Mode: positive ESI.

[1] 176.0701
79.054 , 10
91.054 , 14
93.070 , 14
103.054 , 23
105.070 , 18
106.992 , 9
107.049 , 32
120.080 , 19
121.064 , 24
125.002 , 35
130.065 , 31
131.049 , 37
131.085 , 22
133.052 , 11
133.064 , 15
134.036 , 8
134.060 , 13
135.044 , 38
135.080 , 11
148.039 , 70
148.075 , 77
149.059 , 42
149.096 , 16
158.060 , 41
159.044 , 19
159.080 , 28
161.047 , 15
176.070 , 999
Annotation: Ion formula C10H10NO2+; adduct and structure open. Retention 124 s.
Peak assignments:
176.070: C10H10NO2+ (precursor)
161.047: C9H7NO2+•
159.044: C10H7O2+ loss of NH3
158.060: C10H8NO+ loss of H2O
149.059: C9H9O2+ loss of HCN
148.075: C9H10NO+ loss of CO
148.039: C8H6NO2+ loss of C2H4
135.044: C8H7O2+ loss of C2H3N
134.060: C8H8NO+ loss of C2H2O
134.036: C8H6O2+•
133.064: C9H9O+ loss of HNCO
131.049: C9H7O+ loss of CH3NO
130.065: C9H8N+ loss of CH2O2
121.064: C8H9O+ loss of C2HNO
120.080: C8H10N+ loss of C2O2
107.049: C7H7O+ loss of C3H3NO
105.070: C8H9+ loss of C2HNO2
103.054: C8H7+ loss of C2H3NO2
93.070: C7H9+ loss of C3HNO2
91.054: C7H7+ loss of C3H3NO2
79.054: C6H7+ loss of C4H3NO2

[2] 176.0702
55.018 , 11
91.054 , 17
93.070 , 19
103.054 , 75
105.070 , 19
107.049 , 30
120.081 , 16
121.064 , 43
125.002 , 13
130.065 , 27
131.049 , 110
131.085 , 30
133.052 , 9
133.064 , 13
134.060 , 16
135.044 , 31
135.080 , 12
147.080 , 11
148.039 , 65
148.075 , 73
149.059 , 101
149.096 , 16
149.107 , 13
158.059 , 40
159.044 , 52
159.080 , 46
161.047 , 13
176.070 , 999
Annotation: Ion formula C10H10NO2+; adduct and structure open. Retention 158 s.
Peak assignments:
176.070: C10H10NO2+ (precursor)
159.044: C10H7O2+ loss of NH3
158.059: C10H8NO+ loss of H2O
149.059: C9H9O2+ loss of HCN
148.075: C9H10NO+ loss of CO
148.039: C8H6NO2+ loss of C2H4
135.044: C8H7O2+ loss of C2H3N
134.060: C8H8NO+ loss of C2H2O
133.064: C9H9O+ loss of HNCO
131.049: C9H7O+ loss of CH3NO
130.065: C9H8N+ loss of CH2O2
121.064: C8H9O+ loss of C2HNO
120.081: C8H10N+ loss of C2O2
107.049: C7H7O+ loss of C3H3NO
105.070: C8H9+ loss of C2HNO2
103.054: C8H7+ loss of C2H3NO2
93.070: C7H9+ loss of C3HNO2
91.054: C7H7+ loss of C3H3NO2
55.018: C3H3O+

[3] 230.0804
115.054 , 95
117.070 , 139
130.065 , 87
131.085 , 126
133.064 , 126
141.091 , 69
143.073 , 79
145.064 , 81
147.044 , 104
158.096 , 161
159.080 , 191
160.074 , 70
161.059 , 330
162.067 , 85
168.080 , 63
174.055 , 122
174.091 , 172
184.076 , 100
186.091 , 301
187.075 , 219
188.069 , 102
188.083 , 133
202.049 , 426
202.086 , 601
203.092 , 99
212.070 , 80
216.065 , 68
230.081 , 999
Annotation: Ion formula C13H12NO3+; adduct and structure open. May be an in-source fragment. Retention 131 s.
Peak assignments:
230.081: C13H12NO3+ (precursor)
216.065: C12H10NO3+ loss of CH2
212.070: C13H10NO2+ loss of H2O
202.086: C12H12NO2+ loss of CO
202.049: C11H8NO3+ loss of C2H4
188.083: C12H12O2+•
188.069: C11H10NO2+ loss of C2H2O
187.075: C12H11O2+ loss of HNCO
186.091: C12H12NO+ loss of CO2
184.076: C12H10NO+ loss of CH2O2
174.091: C11H12NO+ loss of C2O2
174.055: C10H8NO2+ loss of C3H4O
168.080: C12H10N+ loss of CH2O3
162.067: C10H10O2+•
161.059: C10H9O2+ loss of C3H3NO
160.074: C10H10NO+ loss of C3H2O2
159.080: C11H11O+ loss of C2HNO2
158.096: C11H12N+ loss of C2O3
147.044: C9H7O2+ loss of C4H5NO
145.064: C10H9O+ loss of C3H3NO2
143.073: C10H9N+•
133.064: C9H9O+ loss of C4H3NO2
131.085: C10H11+ loss of C3HNO3
130.065: C9H8N+
117.070: C9H9+
115.054: C9H7+

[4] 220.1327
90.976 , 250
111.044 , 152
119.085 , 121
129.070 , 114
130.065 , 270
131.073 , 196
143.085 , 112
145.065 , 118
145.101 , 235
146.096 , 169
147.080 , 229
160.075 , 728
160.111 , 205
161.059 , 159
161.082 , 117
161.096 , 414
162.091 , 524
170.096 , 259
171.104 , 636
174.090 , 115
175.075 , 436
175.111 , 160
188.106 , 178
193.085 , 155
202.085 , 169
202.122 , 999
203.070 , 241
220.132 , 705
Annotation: Ion C13H18NO2+, likely [M+H]+ of C13H17NO2; structure open. Retention 85 s.
Peak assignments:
220.132: C13H18NO2+ (precursor)
202.122: C13H16NO+ loss of H2O
188.106: C12H14NO+ loss of CH4O
175.111: C12H15O+ loss of CH3NO
175.075: C11H11O2+ loss of C2H7N
171.104: C12H13N+•
170.096: C12H12N+ loss of CH6O2
162.091: C10H12NO+ loss of C3H6O
161.096: C11H13O+ loss of C2H5NO
161.059: C10H9O2+ loss of C3H9N
160.111: C11H14N+ loss of C2H4O2
160.075: C10H10NO+ loss of C3H8O
147.080: C10H11O+ loss of C3H7NO
146.096: C10H12N+ loss of C3H6O2
145.101: C11H13+ loss of C2H5NO2
145.065: C10H9O+ loss of C3H9NO
143.085: C11H11+ loss of C2H7NO2
131.073: C9H9N+•
130.065: C9H8N+ loss of C4H10O2
129.070: C10H9+ loss of C3H9NO2
119.085: C9H11+
111.044: C6H7O2+

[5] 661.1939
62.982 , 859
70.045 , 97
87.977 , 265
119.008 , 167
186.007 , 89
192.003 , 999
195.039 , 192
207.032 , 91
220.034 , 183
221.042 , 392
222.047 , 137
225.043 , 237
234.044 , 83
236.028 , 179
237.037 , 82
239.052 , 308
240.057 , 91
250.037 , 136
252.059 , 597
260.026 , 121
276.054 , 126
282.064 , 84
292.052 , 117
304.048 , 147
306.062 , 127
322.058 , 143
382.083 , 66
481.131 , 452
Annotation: Not annotated. Retention 128 s.

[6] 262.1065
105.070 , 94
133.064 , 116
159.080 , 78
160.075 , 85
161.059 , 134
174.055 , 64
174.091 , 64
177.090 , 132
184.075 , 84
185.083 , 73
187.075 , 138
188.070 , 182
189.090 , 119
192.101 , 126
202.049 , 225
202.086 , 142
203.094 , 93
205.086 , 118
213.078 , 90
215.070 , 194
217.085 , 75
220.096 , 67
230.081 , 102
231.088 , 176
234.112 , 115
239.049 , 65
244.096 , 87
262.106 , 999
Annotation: Level 4: C14H15NO4 | [M+H]+. Retention 128 s.
Peak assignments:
262.106: C14H16NO4+ (precursor)
244.096: C14H14NO3+ loss of H2O
234.112: C13H16NO3+ loss of CO
231.088: C13H13NO3+•
230.081: C13H12NO3+ loss of CH4O
220.096: C12H14NO3+ loss of C2H2O
217.085: C13H13O3+ loss of CH3NO
215.070: C13H11O3+ loss of CH5NO
213.078: C13H11NO2+•
205.086: C12H13O3+ loss of C2H3NO
203.094: C12H13NO2+•
202.086: C12H12NO2+ loss of C2H4O2
202.049: C11H8NO3+ loss of C3H8O
192.101: C11H14NO2+ loss of C3H2O2
189.090: C12H13O2+ loss of C2H3NO2
188.070: C11H10NO2+ loss of C3H6O2
187.075: C12H11O2+ loss of C2H5NO2
185.083: C12H11NO+•
184.075: C12H10NO+ loss of C2H6O3
177.090: C11H13O2+ loss of C3H3NO2
174.091: C11H12NO+ loss of C3H4O3
174.055: C10H8NO2+ loss of C4H8O2
161.059: C10H9O2+
160.075: C10H10NO+
159.080: C11H11O+
133.064: C9H9O+
105.070: C8H9+

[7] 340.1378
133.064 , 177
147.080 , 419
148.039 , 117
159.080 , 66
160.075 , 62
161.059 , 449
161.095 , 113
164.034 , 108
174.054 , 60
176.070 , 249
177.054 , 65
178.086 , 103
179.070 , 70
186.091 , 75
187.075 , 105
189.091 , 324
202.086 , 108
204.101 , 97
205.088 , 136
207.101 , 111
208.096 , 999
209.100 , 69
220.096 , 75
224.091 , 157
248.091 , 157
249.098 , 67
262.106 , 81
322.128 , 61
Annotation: Ion C16H22NO7+, likely [M+H]+ of C16H21NO7; structure open. Retention 156 s.
Peak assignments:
322.128: C16H20NO6+ loss of H2O
262.106: C14H16NO4+ loss of C2H6O3
248.091: C13H14NO4+ loss of C3H8O3
224.091: C11H14NO4+
220.096: C12H14NO3+
208.096: C11H14NO3+
207.101: C12H15O3+
205.088: C15H11N+•
204.101: C12H14NO2+
202.086: C12H12NO2+
189.091: C12H13O2+
187.075: C12H11O2+
186.091: C12H12NO+
179.070: C10H11O3+
178.086: C10H12NO2+
177.054: C10H9O3+
176.070: C10H10NO2+
174.054: C10H8NO2+
164.034: C8H6NO3+
161.095: C11H13O+
161.059: C10H9O2+
160.075: C10H10NO+
159.080: C11H11O+
148.039: C8H6NO2+
147.080: C10H11O+
133.064: C9H9O+

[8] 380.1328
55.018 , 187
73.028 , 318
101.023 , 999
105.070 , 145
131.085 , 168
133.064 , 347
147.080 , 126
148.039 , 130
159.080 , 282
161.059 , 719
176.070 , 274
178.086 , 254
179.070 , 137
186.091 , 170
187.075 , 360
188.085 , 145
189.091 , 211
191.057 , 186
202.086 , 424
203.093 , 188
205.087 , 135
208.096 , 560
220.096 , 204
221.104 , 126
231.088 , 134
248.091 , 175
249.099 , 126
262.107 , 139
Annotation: Ion formula C18H22NO8+; adduct and structure open. Retention 153 s.
Peak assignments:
262.107: C14H16NO4+
249.099: C13H15NO4+•
248.091: C13H14NO4+
231.088: C13H13NO3+•
221.104: C12H15NO3+•
220.096: C12H14NO3+
208.096: C11H14NO3+
205.087: C15H11N+•
203.093: C12H13NO2+•
202.086: C12H12NO2+
191.057: C10H9NO3+•
189.091: C12H13O2+
187.075: C12H11O2+
186.091: C12H12NO+
179.070: C10H11O3+
178.086: C10H12NO2+
176.070: C10H10NO2+
161.059: C10H9O2+
159.080: C11H11O+
148.039: C8H6NO2+
147.080: C10H11O+
133.064: C9H9O+
131.085: C10H11+
105.070: C8H9+
101.023: C4H5O3+
73.028: C3H5O2+
55.018: C3H3O+

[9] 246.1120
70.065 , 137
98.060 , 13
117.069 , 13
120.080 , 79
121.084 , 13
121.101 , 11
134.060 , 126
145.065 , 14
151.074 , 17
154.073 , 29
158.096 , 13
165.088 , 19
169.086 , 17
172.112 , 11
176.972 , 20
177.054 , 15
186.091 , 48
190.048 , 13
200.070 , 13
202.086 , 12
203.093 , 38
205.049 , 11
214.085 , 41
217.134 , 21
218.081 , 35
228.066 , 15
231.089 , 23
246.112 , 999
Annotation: Ion formula C14H16NO3+; adduct and structure open. Retention 184 s.
Peak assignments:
246.112: C14H16NO3+ (precursor)
231.089: C13H13NO3+•
218.081: C12H12NO3+ loss of C2H4
214.085: C13H12NO2+ loss of CH4O
203.093: C12H13NO2+•
202.086: C12H12NO2+ loss of C2H4O
200.070: C12H10NO2+ loss of C2H6O
186.091: C12H12NO+ loss of C2H4O2
177.054: C10H9O3+ loss of C4H7N
172.112: C12H14N+ loss of C2H2O3
169.086: C9H13O3+ loss of C5H3N
158.096: C11H12N+ loss of C3H4O3
145.065: C10H9O+
134.060: C8H8NO+
121.101: C9H13+
120.080: C8H10N+
117.069: C9H9+
98.060: C5H8NO+
70.065: C4H8N+

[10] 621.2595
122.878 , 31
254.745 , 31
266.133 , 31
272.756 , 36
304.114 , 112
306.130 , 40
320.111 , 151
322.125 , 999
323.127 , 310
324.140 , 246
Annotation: Not annotated. Retention 79 s.

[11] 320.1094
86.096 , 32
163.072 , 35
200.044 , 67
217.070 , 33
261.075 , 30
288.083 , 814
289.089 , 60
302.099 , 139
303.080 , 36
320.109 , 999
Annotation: Ion C14H19NNaO6+, likely [M+Na]+ of C14H19NO6; structure open. Retention 180 s.
Possible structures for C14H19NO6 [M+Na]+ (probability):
Triticone E, CCC=C1C=CC(=O)C(O)C12C(=O)N(OC)C(C)(O)C2O, p=13%
not listed, p=87%
Peak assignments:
320.109: C14H19NNaO6+ (precursor)
302.099: C14H17NNaO5+ loss of H2O
288.083: C13H15NNaO5+ loss of CH4O
217.070: C9H13O6+
163.072: C8H12NaO2+

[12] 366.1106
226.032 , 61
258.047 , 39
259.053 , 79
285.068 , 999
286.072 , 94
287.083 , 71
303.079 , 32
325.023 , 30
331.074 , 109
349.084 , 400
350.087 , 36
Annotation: Tentative composition C16H20N3O5S+. Retention 169 s.
Possible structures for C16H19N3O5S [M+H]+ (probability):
Karnamicin B1, COc1c(-c2csc(CCCC(C)=O)n2)nc(C(N)=O)c(O)c1OC, p=11%
not listed, p=89%
Peak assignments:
349.084: C16H17N2O5S+ loss of NH3
331.074: C16H15N2O4S+ loss of H2O + NH3
287.083: C15H15N2O2S+ loss of CH5NO3
285.068: C15H13N2O2S+ loss of CH7NO3
259.053: C13H11N2O2S+
226.032: C13H8NOS+

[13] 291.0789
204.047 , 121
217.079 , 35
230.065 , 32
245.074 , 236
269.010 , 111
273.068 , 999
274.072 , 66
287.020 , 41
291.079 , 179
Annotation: Ion formula C14H15N2O3S+; adduct and structure open. Retention 166 s.
Peak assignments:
291.079: C14H15N2O3S+ (precursor)
273.068: C14H13N2O2S+ loss of H2O
245.074: C13H13N2OS+ loss of CH2O2
204.047: C11H10NOS+ loss of C3H5NO2

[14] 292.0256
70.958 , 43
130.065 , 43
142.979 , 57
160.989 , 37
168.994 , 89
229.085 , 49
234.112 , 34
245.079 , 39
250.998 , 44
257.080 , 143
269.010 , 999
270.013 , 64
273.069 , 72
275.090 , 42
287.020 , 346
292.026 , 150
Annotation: No confident match or formula. Retention 160 s.

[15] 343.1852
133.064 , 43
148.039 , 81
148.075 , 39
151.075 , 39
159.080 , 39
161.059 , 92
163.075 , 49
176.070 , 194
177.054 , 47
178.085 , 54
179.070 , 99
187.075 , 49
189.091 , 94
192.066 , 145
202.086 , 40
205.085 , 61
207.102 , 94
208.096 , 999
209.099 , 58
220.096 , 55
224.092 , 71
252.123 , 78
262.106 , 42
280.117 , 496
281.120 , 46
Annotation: Ion C16H27N2O6+, likely [M+NH4]+ of C16H23NO6; structure open. Retention 77 s.
Peak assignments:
280.117: C14H18NO5+ loss of C2H9NO
262.106: C14H16NO4+ loss of C2H11NO2
252.123: C13H18NO4+ loss of C3H9NO2
224.092: C11H14NO4+
208.096: C11H14NO3+
207.102: C12H15O3+
187.075: C12H11O2+
179.070: C10H11O3+
178.085: C10H12NO2+
177.054: C10H9O3+
176.070: C10H10NO2+
163.075: C10H11O2+
161.059: C10H9O2+
148.039: C8H6NO2+
133.064: C9H9O+

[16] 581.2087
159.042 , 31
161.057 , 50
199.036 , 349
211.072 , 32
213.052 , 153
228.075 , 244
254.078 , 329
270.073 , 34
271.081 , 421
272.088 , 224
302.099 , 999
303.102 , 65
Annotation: Ion formula C28H34N2NaO10+; adduct and structure open. This ion alone may not settle the call. Retention 152 s.
Peak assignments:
302.099: C14H17NNaO5+
272.088: C13H15NNaO4+
271.081: C12H15O7+
254.078: C13H13NNaO3+
228.075: C12H13NaO3+•
213.052: C11H10NaO3+
199.036: C10H8NaO3+
161.057: C8H10NaO2+

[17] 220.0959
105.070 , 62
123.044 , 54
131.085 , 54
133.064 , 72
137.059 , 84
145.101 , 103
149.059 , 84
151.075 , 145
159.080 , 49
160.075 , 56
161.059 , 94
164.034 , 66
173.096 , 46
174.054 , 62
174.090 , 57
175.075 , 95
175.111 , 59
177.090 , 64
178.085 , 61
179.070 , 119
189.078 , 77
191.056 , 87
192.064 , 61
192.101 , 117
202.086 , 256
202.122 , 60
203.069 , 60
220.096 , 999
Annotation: Ion formula C12H14NO3+; adduct and structure open. Retention 121 s.
Peak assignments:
220.096: C12H14NO3+ (precursor)
203.069: C12H11O3+ loss of NH3
202.086: C12H12NO2+ loss of H2O
192.101: C11H14NO2+ loss of CO
192.064: C10H10NO3+ loss of C2H4
191.056: C10H9NO3+•
189.078: C11H11NO2+•
179.070: C10H11O3+ loss of C2H3N
178.085: C10H12NO2+ loss of C2H2O
177.090: C11H13O2+ loss of HNCO
175.075: C11H11O2+ loss of CH3NO
174.090: C11H12NO+ loss of CH2O2
174.054: C10H8NO2+ loss of C2H6O
164.034: C8H6NO3+ loss of C4H8
161.059: C10H9O2+ loss of C2H5NO
160.075: C10H10NO+ loss of C2H4O2
159.080: C11H11O+ loss of CH3NO2
151.075: C9H11O2+ loss of C3H3NO
149.059: C9H9O2+ loss of C3H5NO
145.101: C11H13+ loss of CHNO3
137.059: C8H9O2+ loss of C4H5NO
133.064: C9H9O+ loss of C3H5NO2
131.085: C10H11+ loss of C2H3NO3
123.044: C7H7O2+ loss of C5H7NO
105.070: C8H9+

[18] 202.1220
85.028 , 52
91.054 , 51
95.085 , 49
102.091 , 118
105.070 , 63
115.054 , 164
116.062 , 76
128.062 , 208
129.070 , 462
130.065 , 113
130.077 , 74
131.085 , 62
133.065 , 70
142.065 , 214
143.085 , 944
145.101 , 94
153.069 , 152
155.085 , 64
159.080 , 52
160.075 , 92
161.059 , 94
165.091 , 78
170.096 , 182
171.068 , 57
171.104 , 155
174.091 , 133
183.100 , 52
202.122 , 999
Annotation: Tentative composition C13H16NO+. Retention 78 s.
Peak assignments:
202.122: C13H16NO+ (precursor)
174.091: C11H12NO+ loss of C2H4
171.104: C12H13N+•
170.096: C12H12N+ loss of CH4O
160.075: C10H10NO+ loss of C3H6
159.080: C11H11O+ loss of C2H5N
155.085: C12H11+ loss of CH5NO
153.069: C12H9+ loss of CH7NO
145.101: C11H13+ loss of C2H3NO
143.085: C11H11+ loss of C2H5NO
142.065: C10H8N+ loss of C3H8O
133.065: C9H9O+ loss of C4H7N
131.085: C10H11+ loss of C3H5NO
130.065: C9H8N+ loss of C4H8O
129.070: C10H9+ loss of C3H7NO
128.062: C10H8+•
115.054: C9H7+ loss of C4H9NO
105.070: C8H9+ loss of C5H7NO
102.091: C5H12NO+
95.085: C7H11+
91.054: C7H7+

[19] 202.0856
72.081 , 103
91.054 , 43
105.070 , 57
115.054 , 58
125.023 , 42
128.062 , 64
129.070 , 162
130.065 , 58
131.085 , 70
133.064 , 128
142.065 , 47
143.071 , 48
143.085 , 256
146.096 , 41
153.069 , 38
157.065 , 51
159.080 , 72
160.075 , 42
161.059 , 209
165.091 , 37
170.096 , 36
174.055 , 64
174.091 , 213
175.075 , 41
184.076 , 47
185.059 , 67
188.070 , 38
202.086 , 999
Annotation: Ion formula C12H12NO2+; adduct and structure open. May be an in-source fragment. Retention 145 s.
Peak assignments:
202.086: C12H12NO2+ (precursor)
188.070: C11H10NO2+ loss of CH2
185.059: C12H9O2+ loss of NH3
184.076: C12H10NO+ loss of H2O
175.075: C11H11O2+ loss of HCN
174.091: C11H12NO+ loss of CO
174.055: C10H8NO2+ loss of C2H4
161.059: C10H9O2+ loss of C2H3N
160.075: C10H10NO+ loss of C2H2O
159.080: C11H11O+ loss of HNCO
157.065: C11H9O+ loss of CH3NO
146.096: C10H12N+ loss of C2O2
143.085: C11H11+ loss of CHNO2
142.065: C10H8N+ loss of C2H4O2
133.064: C9H9O+ loss of C3H3NO
131.085: C10H11+ loss of C2HNO2
130.065: C9H8N+ loss of C3H4O2
129.070: C10H9+ loss of C2H3NO2
128.062: C10H8+•
115.054: C9H7+ loss of C3H5NO2
105.070: C8H9+ loss of C4H3NO2
91.054: C7H7+

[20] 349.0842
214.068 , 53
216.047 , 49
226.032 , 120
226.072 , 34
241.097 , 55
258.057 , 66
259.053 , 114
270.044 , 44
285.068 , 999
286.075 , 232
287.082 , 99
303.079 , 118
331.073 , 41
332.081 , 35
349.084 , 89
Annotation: Ion formula C16H17N2O5S+; adduct and structure open. Retention 165 s.
Peak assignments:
349.084: C16H17N2O5S+ (precursor)
331.073: C16H15N2O4S+ loss of H2O
303.079: C15H15N2O3S+ loss of CH2O2
285.068: C15H13N2O2S+ loss of CH2O2 + H2O
259.053: C13H11N2O2S+ loss of C3H6O3
258.057: C14H12NO2S+ loss of C2H5NO3
241.097: C14H13N2O2+
226.032: C13H8NOS+
216.047: C12H10NOS+
214.068: C13H12NS+

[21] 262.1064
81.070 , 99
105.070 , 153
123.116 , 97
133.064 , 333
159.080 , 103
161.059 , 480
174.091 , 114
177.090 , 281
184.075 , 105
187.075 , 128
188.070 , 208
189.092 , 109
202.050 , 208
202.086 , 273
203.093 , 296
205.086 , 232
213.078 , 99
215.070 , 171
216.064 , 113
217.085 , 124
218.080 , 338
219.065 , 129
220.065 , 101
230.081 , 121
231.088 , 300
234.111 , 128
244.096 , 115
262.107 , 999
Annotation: Ion formula C14H16NO4+; adduct and structure open. Retention 163 s.
Peak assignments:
262.107: C14H16NO4+ (precursor)
244.096: C14H14NO3+ loss of H2O
234.111: C13H16NO3+ loss of CO
231.088: C13H13NO3+•
230.081: C13H12NO3+ loss of CH4O
219.065: C12H11O4+ loss of C2H5N
218.080: C12H12NO3+ loss of C2H4O
217.085: C13H13O3+ loss of CH3NO
216.064: C12H10NO3+ loss of C2H6O
215.070: C13H11O3+ loss of CH5NO
213.078: C13H11NO2+•
205.086: C12H13O3+ loss of C2H3NO
203.093: C12H13NO2+•
202.086: C12H12NO2+ loss of C2H4O2
202.050: C11H8NO3+ loss of C3H8O
188.070: C11H10NO2+ loss of C3H6O2
187.075: C12H11O2+ loss of C2H5NO2
184.075: C12H10NO+ loss of C2H6O3
177.090: C11H13O2+ loss of C3H3NO2
174.091: C11H12NO+ loss of C3H4O3
161.059: C10H9O2+
159.080: C11H11O+
133.064: C9H9O+
105.070: C8H9+
81.070: C6H9+

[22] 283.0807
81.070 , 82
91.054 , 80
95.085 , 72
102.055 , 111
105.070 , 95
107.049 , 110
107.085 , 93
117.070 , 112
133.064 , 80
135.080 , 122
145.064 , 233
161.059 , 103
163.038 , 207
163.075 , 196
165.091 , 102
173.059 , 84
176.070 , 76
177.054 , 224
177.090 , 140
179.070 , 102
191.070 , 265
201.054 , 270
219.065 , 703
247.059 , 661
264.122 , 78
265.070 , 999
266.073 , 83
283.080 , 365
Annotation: Ion C13H15O7+, likely [M+H]+ of C13H14O7; structure open. Retention 179 s.
Peak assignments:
283.080: C13H15O7+ (precursor)
265.070: C13H13O6+ loss of H2O
247.059: C13H11O5+ loss of 2 H2O
219.065: C12H11O4+ loss of CH2O2 + H2O
201.054: C12H9O3+ loss of CH6O4
191.070: C11H11O3+ loss of C2H4O4
179.070: C10H11O3+
177.090: C11H13O2+
177.054: C10H9O3+
173.059: C11H9O2+
165.091: C10H13O2+
163.075: C10H11O2+
163.038: C9H7O3+
161.059: C10H9O2+
145.064: C10H9O+
135.080: C9H11O+
133.064: C9H9O+
117.070: C9H9+
107.085: C8H11+
107.049: C7H7O+
105.070: C8H9+
95.085: C7H11+
91.054: C7H7+
81.070: C6H9+

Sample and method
Organism or sample type: Alternaria
Mass spectrometer: Q Exactive
Sample: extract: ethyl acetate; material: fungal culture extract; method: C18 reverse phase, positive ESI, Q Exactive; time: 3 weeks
Dataset: Chemical and Genetic Fungal Diversity
Accession: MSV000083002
